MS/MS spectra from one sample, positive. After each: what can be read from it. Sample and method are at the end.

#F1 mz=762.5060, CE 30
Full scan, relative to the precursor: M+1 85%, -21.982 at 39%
81.0698:15[C6H9+] 93.0695:12[C7H9+] 95.0856:17[C7H11+] 119.0860:13[C9H11+] 131.0854:11[C10H11+] 147.1175:11[C11H15+] 184.0736:36[C5H15NO4P+] 337.2741:68[C21H37O3+] 621.4885:100[C41H65O4+] 622.4853:10
Composition C43H73NO8P+; not identified further. Retention 8.4 min.

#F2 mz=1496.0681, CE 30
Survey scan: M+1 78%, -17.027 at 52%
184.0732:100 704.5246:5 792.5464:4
Unknown. Retention 8.5 min.

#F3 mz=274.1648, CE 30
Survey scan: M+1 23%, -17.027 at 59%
50.0223:65 121.0518:66 193.1228:65[C12H17O2+] 211.1309:66 221.1169:70[C13H17O3+] 239.1269:100[C13H19O4+]
Composition C13H24NO5+; not identified further. Retention 8.4 min.

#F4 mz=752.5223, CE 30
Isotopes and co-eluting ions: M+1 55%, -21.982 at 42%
95.0854:31[C7H11+] 109.1015:22[C8H13+] 119.0859:20[C9H11+] 131.0862:25[C10H11+] 170.0576:43[C4H13NO4P+] 184.0736:43[C5H15NO4P+] 299.2607:27[C21H33N+•] 339.2915:54[C24H37N+•] 583.4697:83 623.5044:100[C37H70NO4P+•]
Composition C42H75NO8P+; not identified further. Likely class: Glycerophospholipids. Retention 8.5 min.

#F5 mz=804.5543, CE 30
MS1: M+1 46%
86.0963:5[C5H12N+] 184.0732:100[C5H15NO4P+]
Lipid PC 38:7 (C46H78NO8P, [M+H]+); chains and positions are not fixed. Retention 8.6 min.

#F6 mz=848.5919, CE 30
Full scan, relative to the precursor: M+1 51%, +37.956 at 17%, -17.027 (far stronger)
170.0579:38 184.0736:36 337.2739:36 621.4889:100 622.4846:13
Not annotated. Retention 8.3 min.

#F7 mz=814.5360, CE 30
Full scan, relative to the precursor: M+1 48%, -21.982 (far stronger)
86.0963:18[C5H12N+] 146.9817:53[C2H5NaO4P+] 184.0731:19 325.2735:5[C20H37O3+] 609.4908:9 631.4693:100 632.4759:10[C36H68NNaO4P+] 755.4608:28[C42H69NaO8P+] 814.5354:13[C45H78NNaO8P+ precursor]
C45H78NNaO8P+; most likely C45H78NO8P as [M+Na]+. No structure assigned. Likely class: Glycerophospholipids. Retention 8.6 min.

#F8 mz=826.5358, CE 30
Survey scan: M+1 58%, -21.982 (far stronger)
95.0856:4[C7H11+] 146.9817:47[C2H5NaO4P+] 184.0733:100 185.0770:5 487.2236:4[C27H36O6P+] 621.4896:7 643.4691:85 644.4718:11 767.4584:18 826.5438:10[C46H78NNaO8P+ precursor]
Composition C46H78NNaO8P+; not identified further. Likely class: Glycerophospholipids. Retention 8.4 min.

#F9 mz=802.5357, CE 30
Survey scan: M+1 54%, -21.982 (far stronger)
86.0963:24[C5H12N+] 146.9817:80[C2H5NaO4P+] 184.0732:63 253.8074:4 597.4878:15[C39H65O4+] 619.1535:4 619.4694:100 620.4750:9 743.4603:31[C41H69NaO8P+] 802.5296:22[C44H78NNaO8P+ precursor]
C44H78NNaO8P+; most likely C44H78NO8P as [M+Na]+. No structure assigned. Likely class: Glycerophospholipids. Retention 8.5 min.

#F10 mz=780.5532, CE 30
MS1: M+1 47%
184.0734:100[C5H15NO4P+]
C44H79NO8P+; most likely C44H78NO8P as [M+H]+. No structure assigned. Likely class: Glycerophospholipids. Retention 8.5 min.

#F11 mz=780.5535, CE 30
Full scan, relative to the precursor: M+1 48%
184.0734:100[C5H15NO4P+]
C44H79NO8P+; most likely C44H78NO8P as [M+H]+. No structure assigned. Retention 8.6 min.

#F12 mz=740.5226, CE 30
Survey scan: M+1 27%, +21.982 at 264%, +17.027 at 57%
142.9205:22 170.0582:32[C4H13NO4P+] 184.0734:100[C5H15NO4P+] 236.0977:19 244.9750:22 258.0765:20[C14H12NO4+] 571.4723:57[C37H63O4+]
Composition C41H75NO8P+; not identified further. Likely class: Glycerophospholipids. Retention 8.4 min.

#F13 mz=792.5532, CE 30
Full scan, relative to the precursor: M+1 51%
184.0734:100[C5H15NO4P+]
Best ion formula, uncertain: C45H79NO8P+. Retention 8.5 min.

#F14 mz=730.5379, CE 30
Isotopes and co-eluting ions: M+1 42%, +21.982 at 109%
184.0733:100[C5H15NO4P+] 185.0770:15
[M+H]+ of PC 32:2, C40H76NO8P (rule-based lipid annotation). Only the total of carbons and double bonds is known. Retention 8.6 min.

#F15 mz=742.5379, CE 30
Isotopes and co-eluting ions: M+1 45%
184.0734:100[C5H15NO4P+]
C41H77NO8P+; most likely C41H76NO8P as [M+H]+. No structure assigned. Likely class: Glycerophospholipids. Retention 8.5 min.

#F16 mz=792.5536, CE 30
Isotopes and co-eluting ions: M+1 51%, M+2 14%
184.0733:100[C5H15NO4P+]
Best ion formula, uncertain: C45H79NO8P+. Retention 8.4 min.

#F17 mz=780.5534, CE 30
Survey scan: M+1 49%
184.0734:100[C5H15NO4P+]
C44H79NO8P+; most likely C44H78NO8P as [M+H]+. No structure assigned. Likely class: Glycerophospholipids. Retention 8.4 min.

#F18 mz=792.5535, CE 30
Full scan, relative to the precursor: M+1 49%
184.0734:100[C5H15NO4P+]
Best ion formula, uncertain: C45H79NO8P+. Retention 8.6 min.

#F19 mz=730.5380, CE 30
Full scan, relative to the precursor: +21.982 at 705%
184.0731:100[C5H15NO4P+]
phosphatidylcholine; PC 32:2; C40H76NO8P; [M+H]+. Retention 8.5 min.

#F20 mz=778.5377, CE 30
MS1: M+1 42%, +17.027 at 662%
131.0858:6[C10H11+] 146.9829:7[C4H4O4P+] 170.0582:8[C4H13NO4P+] 184.0732:100[C5H15NO4P+] 325.2751:9 609.4868:14[C40H65O4+]
Best ion formula, uncertain: C44H77NO8P+. Retention 8.5 min.

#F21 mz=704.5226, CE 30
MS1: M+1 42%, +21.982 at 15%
184.0734:100[C5H15NO4P+]
C38H75NO8P+; most likely C38H74NO8P as [M+H]+. No structure assigned. Likely class: Glycerophospholipids. Retention 8.6 min.

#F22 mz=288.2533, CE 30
78.0910:40 88.0757:75[C4H10NO+] 106.0858:100[C4H12NO2+] 227.2006:70[C14H27O2+]
[M+H]+ of C16H33NO3: Lauryl diethanolamide, CCCCCCCCCCCC(=O)N(CCO)CCO, or an isomer much like it. Likely class: Fatty Acyls. Retention 8.6 min.
Ranked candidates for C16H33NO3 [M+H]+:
Lauryl diethanolamide, CCCCCCCCCCCC(=O)N(CCO)CCO: 16%
something else: 84%

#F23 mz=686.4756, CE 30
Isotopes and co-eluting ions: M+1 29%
93.0694:15[C7H9+] 95.0859:21[C7H11+] 109.1008:15[C8H13+] 285.2418:29[C17H33O3+] 545.4563:100[C35H61O4+]
Fragments are those of a phosphatidylethanolamine. Mass fits PE 32:3, C37H68NO8P, as [M+H]+. Retention 8.4 min.

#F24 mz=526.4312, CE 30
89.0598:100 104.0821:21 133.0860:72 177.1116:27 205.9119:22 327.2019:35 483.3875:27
C27H60NO8+; most likely C27H56O8 as [M+NH4]+. No structure assigned. Likely class: Organooxygen compounds. Retention 8.6 min.
Ranked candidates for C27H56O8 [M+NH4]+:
CCCCCCCCCCCCCOCCOCCOCCOCCOCCOCCOCCO: 19%
CCCCCCCCCCCC(C)OCCOCCOCCOCCOCCOCCOCCO (in silico): 10%
something else: 71%

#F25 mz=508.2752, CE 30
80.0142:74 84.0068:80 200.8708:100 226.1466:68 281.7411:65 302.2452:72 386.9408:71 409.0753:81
Not annotated. Retention 8.5 min.

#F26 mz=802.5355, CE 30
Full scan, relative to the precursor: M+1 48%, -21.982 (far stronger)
86.0963:27[C5H12N+] 146.9817:92[C2H5NaO4P+] 184.0732:42 597.4857:24 619.4698:100 620.4720:6 743.4609:33[C41H69NaO8P+] 802.5374:17[C44H78NNaO8P+ precursor]
C44H78NNaO8P+; most likely C44H78NO8P as [M+Na]+. No structure assigned. Likely class: Glycerophospholipids. Retention 8.4 min.

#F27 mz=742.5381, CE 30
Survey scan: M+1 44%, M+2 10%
184.0734:100[C5H15NO4P+]
C41H77NO8P+; most likely C41H76NO8P as [M+H]+. No structure assigned. Likely class: Glycerophospholipids. Retention 8.4 min.

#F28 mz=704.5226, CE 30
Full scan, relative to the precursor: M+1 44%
184.0734:100[C5H15NO4P+]
C38H75NO8P+; most likely C38H74NO8P as [M+H]+. No structure assigned. Retention 8.4 min.

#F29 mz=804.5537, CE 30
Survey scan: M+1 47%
184.0733:100[C5H15NO4P+]
Lipid PC 38:7 (C46H78NO8P, [M+H]+); chains and positions are not fixed. Retention 8.4 min.

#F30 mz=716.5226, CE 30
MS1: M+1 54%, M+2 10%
184.0732:100[C5H15NO4P+]
C39H75NO8P+; most likely C39H74NO8P as [M+H]+. No structure assigned. Likely class: Glycerophospholipids. Retention 8.4 min.

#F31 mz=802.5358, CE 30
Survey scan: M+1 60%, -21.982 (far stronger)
86.0963:23[C5H12N+] 146.9817:82[C2H5NaO4P+] 184.0732:48 597.4852:22 619.4700:100 620.4746:8 743.4606:31[C41H69NaO8P+] 802.5342:18[C44H78NNaO8P+ precursor]
C44H78NNaO8P+; most likely C44H78NO8P as [M+Na]+. No structure assigned. Likely class: Glycerophospholipids. Retention 8.6 min.

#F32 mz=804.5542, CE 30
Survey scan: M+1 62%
86.0963:4[C5H12N+] 184.0733:100[C5H15NO4P+]
phosphatidylcholine; PC 38:7; C46H78NO8P; [M+H]+. Retention 8.5 min.

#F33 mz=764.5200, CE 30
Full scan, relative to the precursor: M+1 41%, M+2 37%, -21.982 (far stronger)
86.0964:20[C5H12N+] 146.9819:100[C2H5NaO4P+] 332.8699:13 559.4697:17 581.4518:82 623.4941:12 705.4467:27[C38H67NaO8P+] 764.5220:20[C41H76NNaO8P+ precursor]
C41H76NNaO8P+; most likely C41H76NO8P as [M+Na]+. No structure assigned. Likely class: Glycerophospholipids. Retention 8.4 min.

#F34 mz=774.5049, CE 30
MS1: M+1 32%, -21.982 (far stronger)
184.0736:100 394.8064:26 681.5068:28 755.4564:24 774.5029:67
Composition C42H74NNaO8P+; not identified further. Likely class: Glycerophospholipids. This ion alone may not settle the call. Retention 8.4 min.

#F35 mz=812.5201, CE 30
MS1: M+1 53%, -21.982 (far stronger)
144.0152:8 184.0733:100 571.5244:9[C42H67+] 812.5199:26[C45H76NNaO8P+ precursor]
Composition C45H76NNaO8P+; not identified further. Likely class: Glycerophospholipids. This ion alone may not settle the call. Retention 8.4 min.

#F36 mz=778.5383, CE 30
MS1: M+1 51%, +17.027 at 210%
86.0964:6[C5H12N+] 93.0699:5[C7H9+] 95.0855:8[C7H11+] 146.9822:7 170.0581:18[C4H13NO4P+] 184.0731:100[C5H15NO4P+] 325.2743:25 595.4651:6 609.4877:40[C40H65O4+] 610.4919:5
Best ion formula, uncertain: C44H77NO8P+. Retention 8.6 min.

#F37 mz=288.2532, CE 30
88.0753:36[C4H10NO+] 106.0863:100[C4H12NO2+] 197.8706:17 217.1607:16 227.2007:20[C14H27O2+] 238.2339:18 288.2537:28[C16H34NO3+ precursor]
[M+H]+ of C16H33NO3: Lauryl diethanolamide, CCCCCCCCCCCC(=O)N(CCO)CCO, or an isomer much like it. Likely class: Fatty Acyls. Retention 8.4 min.
Ranked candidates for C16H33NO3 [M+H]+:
Lauryl diethanolamide, CCCCCCCCCCCC(=O)N(CCO)CCO: 15%
something else: 85%

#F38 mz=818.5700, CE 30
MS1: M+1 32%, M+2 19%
184.0732:100[C5H15NO4P+]
Composition C47H81NO8P+; not identified further. Likely class: Glycerophospholipids. Retention 8.6 min.

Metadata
Source: Caenorhabditis elegans
Mass spectrometer: Thermo Orbitrap ID-X Tribrid
Genotype: wild type
Medium: NGM plates with OP50, 51 mM NaCl
Method: positive mode lipidomics, C18
Material: whole worms (day 1 adults)
Time: day 1 adult
Sample: sample source: C.Elegans tissue
Title: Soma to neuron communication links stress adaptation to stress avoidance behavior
